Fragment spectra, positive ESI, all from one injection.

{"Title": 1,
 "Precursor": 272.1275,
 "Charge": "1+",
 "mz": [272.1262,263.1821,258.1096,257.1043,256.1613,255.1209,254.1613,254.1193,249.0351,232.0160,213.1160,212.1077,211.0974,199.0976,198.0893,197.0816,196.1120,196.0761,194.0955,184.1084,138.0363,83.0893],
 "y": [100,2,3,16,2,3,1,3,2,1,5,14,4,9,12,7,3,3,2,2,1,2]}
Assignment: Composition C16H18NO3+; not identified further. Confidence 1.00. RT 238 s.
Fragment ions: 194.0955: C14H12N+ (C2H6O3 lost); 196.0761: C13H10NO+ (C3H8O2 lost); 196.1120: C14H14N+ (C2H4O3 lost); 198.0893: C13H12NO+ (C3H6O2 lost); 212.1077: C14H14NO+ (C2H4O2 lost); 272.1262: precursor

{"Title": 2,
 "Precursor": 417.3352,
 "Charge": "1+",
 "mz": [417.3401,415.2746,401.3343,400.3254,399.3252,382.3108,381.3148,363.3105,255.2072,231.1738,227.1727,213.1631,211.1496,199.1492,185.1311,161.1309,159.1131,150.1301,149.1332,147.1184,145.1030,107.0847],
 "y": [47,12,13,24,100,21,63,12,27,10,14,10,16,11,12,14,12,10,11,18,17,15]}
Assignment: Composition C27H45O3+; not identified further. Confidence 1.00. RT 287 s.
Fragment ions: 107.0847: C8H11+; 149.1332: C11H17+; 161.1309: C12H17+; 185.1311: C14H17+; 213.1631: C16H21+; 231.1738: C16H23O+; 381.3148: C27H41O+ (2 H2O lost); 399.3252: C27H43O2+ (H2O lost)
Possible structures for C27H44O3 [M+H]+ (probability): Calcitriol, C=C1C(=CC=C2CCCC3(C)C2CCC3C(C)CCCC(C)(C)O)CC(O)CC1O (0.21); Secalciferol, C=C1CCC(O)CC1=CC=C1CCCC2(C)C1CCC2C(C)CCC(O)C(C)(C)O (0.04); Tacalcitol, C=C1C(=CC=C2CCCC3(C)C2CCC3C(C)CCC(O)C(C)C)CC(O)CC1O (0.03); other (0.72)

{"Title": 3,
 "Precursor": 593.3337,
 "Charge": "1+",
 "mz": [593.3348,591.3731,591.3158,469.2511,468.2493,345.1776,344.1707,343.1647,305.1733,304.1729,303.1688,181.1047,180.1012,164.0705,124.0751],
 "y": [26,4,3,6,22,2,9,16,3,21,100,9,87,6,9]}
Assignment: Likely formula C33H44N4O6 ([M+H]+, ion C33H45N4O6+). Confidence 0.99. RT 282 s.
Fragment ions: 124.0751: C7H10NO+; 164.0705: C9H10NO2+; 180.1012: C10H14NO2+; 303.1688: C17H23N2O3+; 343.1647: C19H23N2O4+; 593.3348: precursor
Possible structures for C33H44N4O6 [M+H]+ (probability): Urobilinogen, CCC1=C(C)C(Cc2[nH]c(Cc3[nH]c(CC4NC(=O)C(C)=C4CC)c(C)c3CCC(=O)O)c(CCC(=O)O)c2C)NC1=O (0.47); CCC1=C(C)C(Cc2[nH]c(Cc3[nH]c(CC4NC(=O)C(CC)=C4C)c(C)c3CCC(=O)O)c(CCC(=O)O)c2C)NC1=O (0.14); other (0.39)

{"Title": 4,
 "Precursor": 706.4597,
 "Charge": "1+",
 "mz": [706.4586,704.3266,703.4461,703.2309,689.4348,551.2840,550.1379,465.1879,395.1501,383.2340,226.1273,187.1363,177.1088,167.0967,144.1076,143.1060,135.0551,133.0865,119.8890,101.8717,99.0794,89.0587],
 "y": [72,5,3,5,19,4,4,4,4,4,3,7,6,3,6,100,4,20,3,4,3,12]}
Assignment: Likely formula C32H64O15 ([M+NH4]+, ion C32H68NO15+). Confidence 0.90. RT 267 s.
Fragment ions: 89.0587: C4H9O2+; 133.0865: C6H13O3+; 143.1060: C8H15O2+; 689.4348: C32H65O15+ (NH3 lost); 706.4586: precursor
Possible structures for C32H64O15 [M+NH4]+ (probability): CCCCCC(=O)OCCOCCOCCOCCOCCOCCOCCOCCOCCOCCOCCOCCOCCO (in silico) (0.18); other (0.82)

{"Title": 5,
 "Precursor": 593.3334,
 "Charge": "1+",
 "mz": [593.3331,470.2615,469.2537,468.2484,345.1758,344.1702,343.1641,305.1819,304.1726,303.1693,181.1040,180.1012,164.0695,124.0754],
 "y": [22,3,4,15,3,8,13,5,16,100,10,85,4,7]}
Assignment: Likely formula C33H44N4O6 ([M+H]+, ion C33H45N4O6+). Class: Tetrapyrroles and derivatives. Confidence 0.99. RT 284 s.
Fragment ions: 124.0754: C7H10NO+; 180.1012: C10H14NO2+; 303.1693: C17H23N2O3+; 305.1819: C12H25N4O5+; 343.1641: C19H23N2O4+; 593.3331: precursor
Possible structures for C33H44N4O6 [M+H]+ (probability): Urobilinogen, CCC1=C(C)C(Cc2[nH]c(Cc3[nH]c(CC4NC(=O)C(C)=C4CC)c(C)c3CCC(=O)O)c(CCC(=O)O)c2C)NC1=O (0.47); CCC1=C(C)C(Cc2[nH]c(Cc3[nH]c(CC4NC(=O)C(CC)=C4C)c(C)c3CCC(=O)O)c(CCC(=O)O)c2C)NC1=O (0.14); other (0.39)

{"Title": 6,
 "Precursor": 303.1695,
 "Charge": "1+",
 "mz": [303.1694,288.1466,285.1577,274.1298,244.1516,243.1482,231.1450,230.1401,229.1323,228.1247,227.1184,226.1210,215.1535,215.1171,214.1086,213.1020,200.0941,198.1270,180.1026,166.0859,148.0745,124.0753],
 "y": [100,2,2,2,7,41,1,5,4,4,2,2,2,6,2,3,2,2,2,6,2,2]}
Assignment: Composition C17H23N2O3+; not identified further. May be an in-source fragment. Confidence 1.00. RT 257 s.
Fragment ions: 124.0753: C7H10NO+; 148.0745: C9H10NO+; 166.0859: C9H12NO2+; 180.1026: C10H14NO2+; 198.1270: C14H16N+; 213.1020: C13H13N2O+ (C4H10O2 lost); 215.1171: C13H15N2O+ (C4H8O2 lost); 215.1535: C14H19N2+ (C3H4O3 lost); 226.1210: C15H16NO+ (C2H7NO2 lost); 227.1184: C14H15N2O+ (C3H8O2 lost); 229.1323: C14H17N2O+ (C3H6O2 lost); 243.1482: C15H19N2O+ (C2H4O2 lost); 285.1577: C17H21N2O2+ (H2O lost); 303.1694: precursor

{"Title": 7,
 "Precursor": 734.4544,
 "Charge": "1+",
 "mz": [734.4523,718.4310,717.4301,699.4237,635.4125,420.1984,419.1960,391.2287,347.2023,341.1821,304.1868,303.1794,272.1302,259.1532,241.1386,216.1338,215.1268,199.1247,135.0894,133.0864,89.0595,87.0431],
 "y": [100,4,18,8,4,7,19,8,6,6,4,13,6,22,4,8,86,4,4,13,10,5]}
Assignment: Composition C33H68NO16+; not identified further. Confidence 0.95. RT 240 s.
Fragment ions: 87.0431: C4H7O2+; 89.0595: C4H9O2+; 133.0864: C6H13O3+; 215.1268: C11H19O4+; 259.1532: C13H23O5+; 303.1794: C15H27O6+; 347.2023: C24H27O2+; 717.4301: C33H65O16+ (NH3 lost); 734.4523: precursor

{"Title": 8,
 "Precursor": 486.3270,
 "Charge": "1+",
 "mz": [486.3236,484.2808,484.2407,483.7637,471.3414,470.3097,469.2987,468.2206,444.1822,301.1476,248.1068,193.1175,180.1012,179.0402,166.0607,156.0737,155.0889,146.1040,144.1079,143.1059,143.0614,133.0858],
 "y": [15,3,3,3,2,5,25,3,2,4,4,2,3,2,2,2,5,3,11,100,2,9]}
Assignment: Likely formula C22H44O10 ([M+NH4]+, ion C22H48NO10+). Confidence 0.94. RT 257 s.
Fragment ions: 133.0858: C6H13O3+; 143.1059: C8H15O2+; 301.1476: C11H25O9+; 469.2987: C22H45O10+ (NH3 lost); 486.3236: precursor
Possible structures for C22H44O10 [M+NH4]+ (probability): CCCCCC(=O)OCCOCCOCCOCCOCCOCCOCCOCCO (0.45); other (0.55)

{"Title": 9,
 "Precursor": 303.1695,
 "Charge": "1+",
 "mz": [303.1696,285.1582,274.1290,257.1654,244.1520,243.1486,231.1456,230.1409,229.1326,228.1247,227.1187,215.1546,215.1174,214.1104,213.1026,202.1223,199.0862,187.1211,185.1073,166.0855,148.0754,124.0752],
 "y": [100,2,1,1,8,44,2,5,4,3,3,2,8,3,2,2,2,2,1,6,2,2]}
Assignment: Composition C17H23N2O3+; not identified further. May be an in-source fragment. Confidence 1.00. RT 259 s.
Fragment ions: 124.0752: C7H10NO+; 148.0754: C9H10NO+; 166.0855: C9H12NO2+; 199.0862: C12H11N2O+; 213.1026: C13H13N2O+ (C4H10O2 lost); 215.1174: C13H15N2O+ (C4H8O2 lost); 215.1546: C14H19N2+ (C3H4O3 lost); 227.1187: C14H15N2O+ (C3H8O2 lost); 229.1326: C14H17N2O+ (C3H6O2 lost); 243.1486: C15H19N2O+ (C2H4O2 lost); 303.1696: precursor

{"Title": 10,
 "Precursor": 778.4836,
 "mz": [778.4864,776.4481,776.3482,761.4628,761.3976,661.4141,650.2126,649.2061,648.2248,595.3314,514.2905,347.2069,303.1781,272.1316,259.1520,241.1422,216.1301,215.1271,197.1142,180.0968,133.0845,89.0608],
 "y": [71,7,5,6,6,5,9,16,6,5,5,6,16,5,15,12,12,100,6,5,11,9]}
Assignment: Unassigned. RT 242 s.

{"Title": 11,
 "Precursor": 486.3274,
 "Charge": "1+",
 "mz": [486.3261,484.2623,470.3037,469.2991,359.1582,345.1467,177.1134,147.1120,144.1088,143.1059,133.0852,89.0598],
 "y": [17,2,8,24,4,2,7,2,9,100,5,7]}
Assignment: Likely formula C22H44O10 ([M+NH4]+, ion C22H48NO10+). Confidence 0.97. RT 256 s.
Fragment ions: 89.0598: C4H9O2+; 133.0852: C6H13O3+; 143.1059: C8H15O2+; 469.2991: C22H45O10+ (NH3 lost); 486.3261: precursor
Possible structures for C22H44O10 [M+NH4]+ (probability): CCCCCC(=O)OCCOCCOCCOCCOCCOCCOCCOCCO (0.45); other (0.55)

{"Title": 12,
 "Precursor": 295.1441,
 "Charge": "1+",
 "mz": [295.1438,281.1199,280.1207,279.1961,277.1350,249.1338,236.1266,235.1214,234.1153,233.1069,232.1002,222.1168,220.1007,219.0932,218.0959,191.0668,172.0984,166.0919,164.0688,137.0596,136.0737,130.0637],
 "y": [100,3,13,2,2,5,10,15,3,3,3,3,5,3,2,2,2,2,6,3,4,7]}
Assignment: Composition C18H19N2O2+; not identified further. Confidence 0.98. RT 271 s.
Fragment ions: 130.0637: C9H8N+; 137.0596: C8H9O2+; 164.0688: C9H10NO2+; 218.0959: C16H12N+ (C2H7NO2 lost); 233.1069: C16H13N2+ (C2H6O2 lost); 235.1214: C16H15N2+ (C2H4O2 lost); 295.1438: precursor

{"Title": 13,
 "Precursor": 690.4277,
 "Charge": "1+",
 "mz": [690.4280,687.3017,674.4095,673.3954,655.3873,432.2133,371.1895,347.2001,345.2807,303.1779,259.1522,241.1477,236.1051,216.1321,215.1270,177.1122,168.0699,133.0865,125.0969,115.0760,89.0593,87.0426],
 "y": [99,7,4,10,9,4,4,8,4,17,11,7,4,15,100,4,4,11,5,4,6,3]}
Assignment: Likely formula C31H60O15 ([M+NH4]+, ion C31H64NO15+). Confidence 0.91. RT 239 s.
Fragment ions: 89.0593: C4H9O2+; 125.0969: C8H13O+; 133.0865: C6H13O3+; 177.1122: C8H17O4+; 215.1270: C11H19O4+; 259.1522: C13H23O5+; 303.1779: C15H27O6+; 347.2001: C24H27O2+; 371.1895: C15H31O10+; 655.3873: C31H59O14+ (H2O + NH3 lost); 673.3954: C31H61O15+ (NH3 lost); 690.4280: precursor
Possible structures for C31H60O15 [M+NH4]+ (probability): O=C(O)CCCCCCCC(=O)OCCOCCOCCOCCOCCOCCOCCOCCOCCOCCOCCO (in silico) (0.19); other (0.81)

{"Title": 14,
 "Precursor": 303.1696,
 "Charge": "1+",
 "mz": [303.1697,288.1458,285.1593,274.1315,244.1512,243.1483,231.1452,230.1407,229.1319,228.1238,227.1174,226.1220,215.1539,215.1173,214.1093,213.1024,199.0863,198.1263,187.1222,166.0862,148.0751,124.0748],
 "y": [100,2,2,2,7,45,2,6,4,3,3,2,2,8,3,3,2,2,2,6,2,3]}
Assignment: Composition C17H23N2O3+; not identified further. Class: Tetrapyrroles and derivatives. May be an in-source fragment. Confidence 1.00. RT 258 s.
Fragment ions: 124.0748: C7H10NO+; 148.0751: C9H10NO+; 166.0862: C9H12NO2+; 213.1024: C13H13N2O+ (C4H10O2 lost); 215.1173: C13H15N2O+ (C4H8O2 lost); 215.1539: C14H19N2+ (C3H4O3 lost); 226.1220: C15H16NO+ (C2H7NO2 lost); 227.1174: C14H15N2O+ (C3H8O2 lost); 229.1319: C14H17N2O+ (C3H6O2 lost); 243.1483: C15H19N2O+ (C2H4O2 lost); 285.1593: C17H21N2O2+ (H2O lost); 303.1697: precursor

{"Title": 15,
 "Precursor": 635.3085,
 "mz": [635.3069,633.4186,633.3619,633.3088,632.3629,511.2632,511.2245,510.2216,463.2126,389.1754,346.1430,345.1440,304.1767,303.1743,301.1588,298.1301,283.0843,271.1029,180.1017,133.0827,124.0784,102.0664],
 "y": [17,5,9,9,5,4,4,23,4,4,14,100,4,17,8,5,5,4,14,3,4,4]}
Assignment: No confident match or formula. RT 272 s.

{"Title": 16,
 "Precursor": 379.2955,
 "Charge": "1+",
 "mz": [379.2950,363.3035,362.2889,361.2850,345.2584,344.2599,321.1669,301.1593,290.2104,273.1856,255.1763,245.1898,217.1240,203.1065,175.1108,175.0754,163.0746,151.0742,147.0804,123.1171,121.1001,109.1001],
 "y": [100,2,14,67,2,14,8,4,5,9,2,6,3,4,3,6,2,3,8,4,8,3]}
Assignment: Likely formula C22H38N2O3 ([M+H]+, ion C22H39N2O3+). Confidence 0.77. RT 279 s.
Fragment ions: 121.1001: C9H13+; 123.1171: C9H15+; 147.0804: C10H11O+; 151.0742: C9H11O2+; 175.0754: C11H11O2+; 175.1108: C12H15O+; 203.1065: C13H15O2+; 245.1898: C17H25O+; 290.2104: C18H28NO2+ (C4H11NO lost); 344.2599: C22H34NO2+ (H2O + NH3 lost); 361.2850: C22H37N2O2+ (H2O lost); 379.2950: precursor

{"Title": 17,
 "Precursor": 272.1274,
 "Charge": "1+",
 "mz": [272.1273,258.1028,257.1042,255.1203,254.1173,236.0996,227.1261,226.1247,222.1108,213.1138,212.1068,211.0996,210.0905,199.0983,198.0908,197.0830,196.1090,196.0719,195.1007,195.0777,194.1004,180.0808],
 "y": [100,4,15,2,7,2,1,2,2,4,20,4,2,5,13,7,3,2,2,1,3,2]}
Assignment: Composition C16H18NO3+; not identified further. Confidence 1.00. RT 237 s.
Fragment ions: 180.0808: C13H10N+ (C3H8O3 lost); 195.1007: C11H15O3+ (C5H3N lost); 198.0908: C13H12NO+ (C3H6O2 lost); 210.0905: C14H12NO+ (C2H6O2 lost); 212.1068: C14H14NO+ (C2H4O2 lost); 222.1108: C12H16NO3+ (C4H2 lost); 254.1173: C16H16NO2+ (H2O lost); 272.1273: precursor

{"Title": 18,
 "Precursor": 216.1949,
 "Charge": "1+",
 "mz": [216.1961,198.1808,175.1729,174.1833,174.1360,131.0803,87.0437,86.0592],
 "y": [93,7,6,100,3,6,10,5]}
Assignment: Likely formula C12H25NO2 ([M+H]+, ion C12H26NO2+). Class: Carboxylic acids and derivatives. Confidence 0.97. RT 269 s.
Fragment ions: 86.0592: C4H8NO+; 87.0437: C4H7O2+; 174.1833: C10H24NO+ (C2H2O lost); 216.1961: precursor
Possible structures for C12H25NO2 [M+H]+ (probability): CCCCCCCCN(CCO)C(C)=O (in silico) (0.20); other (0.80)

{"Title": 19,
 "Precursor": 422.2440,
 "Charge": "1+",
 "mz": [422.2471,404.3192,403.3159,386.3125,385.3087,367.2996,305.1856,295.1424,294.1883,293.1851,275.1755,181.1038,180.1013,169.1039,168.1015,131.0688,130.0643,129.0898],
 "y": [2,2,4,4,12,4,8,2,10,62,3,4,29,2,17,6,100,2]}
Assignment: Likely formula C25H31N3O3 ([M+H]+, ion C25H32N3O3+). Confidence 0.96. RT 275 s.
Fragment ions: 130.0643: C9H8N+; 168.1015: C9H14NO2+; 180.1013: C10H14NO2+; 293.1851: C16H25N2O3+; 305.1856: C17H25N2O3+; 422.2471: precursor

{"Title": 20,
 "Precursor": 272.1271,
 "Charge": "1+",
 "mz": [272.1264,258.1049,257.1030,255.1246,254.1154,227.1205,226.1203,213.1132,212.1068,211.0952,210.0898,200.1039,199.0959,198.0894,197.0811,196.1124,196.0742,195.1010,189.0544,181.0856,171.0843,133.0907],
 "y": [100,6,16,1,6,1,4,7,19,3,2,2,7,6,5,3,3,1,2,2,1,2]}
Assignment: Likely formula C16H17NO3 ([M+H]+, ion C16H18NO3+). Confidence 0.93. RT 237 s.
Fragment ions: 181.0856: C10H13O3+ (C6H5N lost); 189.0544: C11H9O3+ (C5H9N lost); 195.1010: C11H15O3+ (C5H3N lost); 196.0742: C13H10NO+ (C3H8O2 lost); 196.1124: C14H14N+ (C2H4O3 lost); 198.0894: C13H12NO+ (C3H6O2 lost); 210.0898: C14H12NO+ (C2H6O2 lost); 212.1068: C14H14NO+ (C2H4O2 lost); 226.1203: C15H16NO+ (CH2O2 lost); 254.1154: C16H16NO2+ (H2O lost); 272.1264: precursor

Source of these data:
Source: Homo sapiens
Acquired on: maXis impact HD
Study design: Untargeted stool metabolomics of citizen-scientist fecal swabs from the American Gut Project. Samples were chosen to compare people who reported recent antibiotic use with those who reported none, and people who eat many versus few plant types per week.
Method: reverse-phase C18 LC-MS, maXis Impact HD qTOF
Material: stool (fecal swab)
Extract: 90% ethanol-water
Data set: American Gut Phase 1 - Metabolomics
Accession: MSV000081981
